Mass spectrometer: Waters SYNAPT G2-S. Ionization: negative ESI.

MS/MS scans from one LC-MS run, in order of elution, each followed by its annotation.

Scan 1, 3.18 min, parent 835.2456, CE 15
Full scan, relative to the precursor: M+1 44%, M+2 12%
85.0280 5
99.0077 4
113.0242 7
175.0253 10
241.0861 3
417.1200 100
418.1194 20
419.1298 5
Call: Ion formula C42H43O18-; adduct and structure open. Estimated probability 0.97.
Peaks: m/z 113.0242 C5H5O3-; m/z 175.0253 C6H7O6-; m/z 417.1200 C21H21O9-; m/z 419.1298 C28H19O4-

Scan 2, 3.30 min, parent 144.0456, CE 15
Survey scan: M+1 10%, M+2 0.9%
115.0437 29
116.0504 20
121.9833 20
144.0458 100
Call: Likely formula C9H7NO ([M-H]-, ion C9H6NO-). Estimated probability 0.92.
Peaks: m/z 116.0504 C8H6N- loss of CO; m/z 144.0458 C9H6NO- (precursor)
Ranked candidates for C9H7NO [M-H]-: Indole-3-carboxaldehyde, O=Cc1c[nH]c2ccccc12 9%; C=C1C=Nc2c(O)cccc21 (in silico) 7%; Indole-4-carboxaldehyde, O=Cc1cccc2[nH]ccc12 6%; other 78%

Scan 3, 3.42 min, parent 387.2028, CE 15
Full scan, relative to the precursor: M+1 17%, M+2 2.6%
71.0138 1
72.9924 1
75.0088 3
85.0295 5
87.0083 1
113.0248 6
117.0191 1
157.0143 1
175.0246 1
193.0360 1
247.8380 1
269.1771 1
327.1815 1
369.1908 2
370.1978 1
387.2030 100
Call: Ion formula C19H31O8-; adduct and structure open. Estimated probability 1.00.
Peaks: m/z 71.0138 C3H3O2-; m/z 72.9924 C2HO3-; m/z 75.0088 C2H3O3-; m/z 85.0295 C4H5O2-; m/z 87.0083 C3H3O3-; m/z 113.0248 C5H5O3-; m/z 117.0191 C4H5O4-; m/z 157.0143 C6H5O5-; m/z 175.0246 C6H7O6-; m/z 193.0360 C6H9O7-; m/z 269.1771 C15H25O4-; m/z 327.1815 C17H27O6- loss of C2H4O2; m/z 369.1908 C19H29O7- loss of H2O; m/z 387.2030 C19H31O8- (precursor)

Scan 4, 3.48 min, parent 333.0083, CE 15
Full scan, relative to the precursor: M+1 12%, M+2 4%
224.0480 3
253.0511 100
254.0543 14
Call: Likely formula C15H10O7S ([M-H]-, ion C15H9O7S-). Likely class: Isoflavonoids. Estimated probability 0.99.
Peaks: m/z 253.0511 C15H9O4- loss of SO3

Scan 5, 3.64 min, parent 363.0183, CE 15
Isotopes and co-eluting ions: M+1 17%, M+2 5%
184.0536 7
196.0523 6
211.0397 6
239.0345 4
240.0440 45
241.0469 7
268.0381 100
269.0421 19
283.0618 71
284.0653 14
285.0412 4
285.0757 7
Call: Likely formula C16H12O8S ([M-H]-, ion C16H11O8S-). Estimated probability 0.98.
Peaks: m/z 211.0397 C13H7O3-; m/z 283.0618 C16H11O5- loss of SO3; m/z 285.0412 C15H9O6- loss of CH2O2S
